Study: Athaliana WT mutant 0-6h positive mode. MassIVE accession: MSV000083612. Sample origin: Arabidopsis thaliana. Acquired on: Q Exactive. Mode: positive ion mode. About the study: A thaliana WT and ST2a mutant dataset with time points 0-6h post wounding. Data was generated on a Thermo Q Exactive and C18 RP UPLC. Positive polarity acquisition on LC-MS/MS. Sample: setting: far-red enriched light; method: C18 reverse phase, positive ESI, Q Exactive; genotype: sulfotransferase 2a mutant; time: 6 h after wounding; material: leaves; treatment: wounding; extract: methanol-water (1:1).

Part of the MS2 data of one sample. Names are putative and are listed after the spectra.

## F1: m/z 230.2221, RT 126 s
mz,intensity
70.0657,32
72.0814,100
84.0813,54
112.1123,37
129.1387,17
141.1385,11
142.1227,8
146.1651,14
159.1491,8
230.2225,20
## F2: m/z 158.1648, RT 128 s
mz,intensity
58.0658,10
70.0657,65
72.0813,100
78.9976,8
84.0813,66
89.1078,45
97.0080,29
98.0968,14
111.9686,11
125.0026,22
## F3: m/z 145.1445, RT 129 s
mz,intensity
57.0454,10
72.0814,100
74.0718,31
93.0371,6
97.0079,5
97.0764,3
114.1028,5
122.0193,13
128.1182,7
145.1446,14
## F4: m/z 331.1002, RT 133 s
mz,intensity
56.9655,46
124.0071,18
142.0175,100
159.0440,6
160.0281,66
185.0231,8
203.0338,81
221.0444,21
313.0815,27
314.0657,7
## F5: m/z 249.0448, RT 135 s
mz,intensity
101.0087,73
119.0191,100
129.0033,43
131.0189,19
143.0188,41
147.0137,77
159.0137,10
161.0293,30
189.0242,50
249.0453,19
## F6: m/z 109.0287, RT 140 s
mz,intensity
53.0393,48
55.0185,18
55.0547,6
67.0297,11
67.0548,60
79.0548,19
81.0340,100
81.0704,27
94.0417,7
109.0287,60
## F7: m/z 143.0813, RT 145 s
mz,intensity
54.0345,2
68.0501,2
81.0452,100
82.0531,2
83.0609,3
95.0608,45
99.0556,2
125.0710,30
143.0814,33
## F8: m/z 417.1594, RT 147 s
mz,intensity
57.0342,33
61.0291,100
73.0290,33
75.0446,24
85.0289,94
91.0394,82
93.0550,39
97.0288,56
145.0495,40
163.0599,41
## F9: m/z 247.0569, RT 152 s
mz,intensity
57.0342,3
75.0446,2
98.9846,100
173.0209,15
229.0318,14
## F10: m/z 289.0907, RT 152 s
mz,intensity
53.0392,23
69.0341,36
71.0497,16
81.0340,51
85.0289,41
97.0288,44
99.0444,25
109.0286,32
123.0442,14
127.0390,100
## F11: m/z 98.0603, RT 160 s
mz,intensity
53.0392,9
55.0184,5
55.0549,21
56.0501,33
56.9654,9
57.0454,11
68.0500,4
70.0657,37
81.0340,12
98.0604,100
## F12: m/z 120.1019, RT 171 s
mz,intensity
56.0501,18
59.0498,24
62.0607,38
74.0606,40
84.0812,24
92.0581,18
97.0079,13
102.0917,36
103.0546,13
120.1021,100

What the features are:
F1 (230.2221): Likely formula C12H27N3O ([M+H]+, ion C12H28N3O+). (p = 0.96).
Peak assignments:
- m/z 230.2225 C12H28N3O+ (precursor)
- m/z 159.1491 C8H19N2O+ (loss of C4H9N)
- m/z 146.1651 C7H20N3+ (loss of C5H8O)
- m/z 142.1227 C8H16NO+ (loss of C4H12N2)
- m/z 141.1385 C8H17N2+ (loss of C4H11NO)
- m/z 129.1387 C7H17N2+
- m/z 112.1123 C7H14N+
- m/z 84.0813 C5H10N+
- m/z 72.0814 C4H10N+
- m/z 70.0657 C4H8N+
F2 (158.1648): Likely formula C8H19N3 ([M+H]+, ion C8H20N3+). Class: Organonitrogen compounds.
Peak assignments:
- m/z 98.0968 C6H12N+ (loss of C2H8N2)
- m/z 89.1078 C4H13N2+ (loss of C4H7N)
- m/z 84.0813 C5H10N+ (loss of C3H10N2)
- m/z 72.0813 C4H10N+ (loss of C4H10N2)
- m/z 70.0657 C4H8N+ (loss of C4H12N2)
- m/z 58.0658 C3H8N+
Ranked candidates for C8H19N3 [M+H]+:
- 0.15 NCC=CCNCCCCN (in silico)
- 0.03 CNCCCNCC=CCN (in silico)
- 0.82 not listed
F3 (145.1445): Likely formula C6H16N4 ([M+H]+, ion C6H17N4+). Class: Organonitrogen compounds.
Peak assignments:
- m/z 145.1446 C6H17N4+ (precursor)
- m/z 128.1182 C6H14N3+ (loss of NH3)
- m/z 114.1028 C5H12N3+ (loss of CH5N)
- m/z 72.0814 C4H10N+ (loss of C2H7N3)
- m/z 57.0454 C2H5N2+ (loss of C4H12N2)
Ranked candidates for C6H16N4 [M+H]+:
- 0.15 N6-Methylagmatine, CNC(=N)NCCCCN
- 0.85 not listed
F4 (331.1002): Composition C10H20KN4O6+; not identified further. Another ion of the same compound would help confirm this. (p = 0.91).
Peak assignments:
- m/z 221.0444 C7H10KN4O2+
- m/z 203.0338 C7H8KN4O+
- m/z 185.0231 C7H6KN4+
- m/z 160.0281 C6H7KN3+
F5 (249.0448): Unknown.
F6 (109.0287): Composition C6H5O2+; not identified further.
Peak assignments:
- m/z 109.0287 C6H5O2+ (precursor)
- m/z 81.0340 C5H5O+ (loss of CO)
- m/z 55.0185 C3H3O+ (loss of C3H2O)
- m/z 53.0393 C4H5+ (loss of C2O2)
Ranked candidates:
- 0.35 5-Hydroxymethyl-2-furancarboxaldehyde, O=Cc1ccc(CO)o1 as [M+H-H2O]+
- 0.04 1,4-benzoquinone, O=C1C=CC(=O)C=C1 as [M+H]+
- 0.61 not listed
F7 (143.0813): Likely formula C6H10N2O2 ([M+H]+, ion C6H11N2O2+).
Peak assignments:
- m/z 143.0814 C6H11N2O2+ (precursor)
- m/z 125.0710 C6H9N2O+ (loss of H2O)
- m/z 95.0608 C5H7N2+ (loss of CH4O2)
- m/z 81.0452 C4H5N2+ (loss of C2H6O2)
F8 (417.1594): Likely formula C15H28O13 ([M+H]+, ion C15H29O13+). Class: Glycerolipids. (p = 0.95).
Peak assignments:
- m/z 163.0599 C6H11O5+
- m/z 145.0495 C6H9O4+
- m/z 97.0288 C5H5O2+
- m/z 93.0550 C3H9O3+
- m/z 91.0394 C3H7O3+
- m/z 85.0289 C4H5O2+
- m/z 75.0446 C3H7O2+
- m/z 73.0290 C3H5O2+
- m/z 61.0291 C2H5O2+
- m/z 57.0342 C3H5O+
F9 (247.0569): Likely formula C6H15O8P ([M+H]+, ion C6H16O8P+). (p = 0.98).
Peak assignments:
- m/z 173.0209 C3H10O6P+ (loss of C3H6O2)
- m/z 98.9846 H4O4P+
Ranked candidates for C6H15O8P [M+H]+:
- 0.60 glycero-3-phospho-(1'-glycerol), O=P(O)(OCC(O)CO)OCC(O)CO
- 0.04 O=P(O)(OCC(O)CO)OC(CO)CO
- 0.36 not listed
F10 (289.0907): Composition C12H17O8+; not identified further. (p = 1.00).
Peak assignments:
- m/z 127.0390 C6H7O3+
- m/z 123.0442 C7H7O2+
- m/z 109.0286 C6H5O2+
- m/z 99.0444 C5H7O2+
- m/z 97.0288 C5H5O2+
- m/z 85.0289 C4H5O2+
- m/z 81.0340 C5H5O+
- m/z 71.0497 C4H7O+
- m/z 69.0341 C4H5O+
- m/z 53.0392 C4H5+
F11 (98.0603): Best ion formula, uncertain: C5H8NO+. May be an in-source fragment.
Peak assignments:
- m/z 98.0604 C5H8NO+ (precursor)
- m/z 81.0340 C5H5O+ (loss of NH3)
- m/z 70.0657 C4H8N+ (loss of CO)
- m/z 68.0500 C4H6N+ (loss of CH2O)
- m/z 56.0501 C3H6N+ (loss of C2H2O)
- m/z 55.0549 C4H7+ (loss of HNCO)
- m/z 55.0184 C3H3O+ (loss of C2H5N)
- m/z 53.0392 C4H5+ (loss of CH3NO)
F12 (120.1019): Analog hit: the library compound | CC(CO)NCCCO | [M+H]+ | delta -14.0157 | -CH2. That gives C5H13NO2 ([M+H]+). Treat the relationship as a lead only.
Peak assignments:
- m/z 120.1021 C5H14NO2+ (precursor)
- m/z 102.0917 C5H12NO+ (loss of H2O)
- m/z 84.0812 C5H10N+ (loss of 2 H2O)
- m/z 74.0606 C3H8NO+ (loss of C2H6O)
- m/z 62.0607 C2H8NO+ (loss of C3H6O)
- m/z 59.0498 C3H7O+ (loss of C2H7NO)
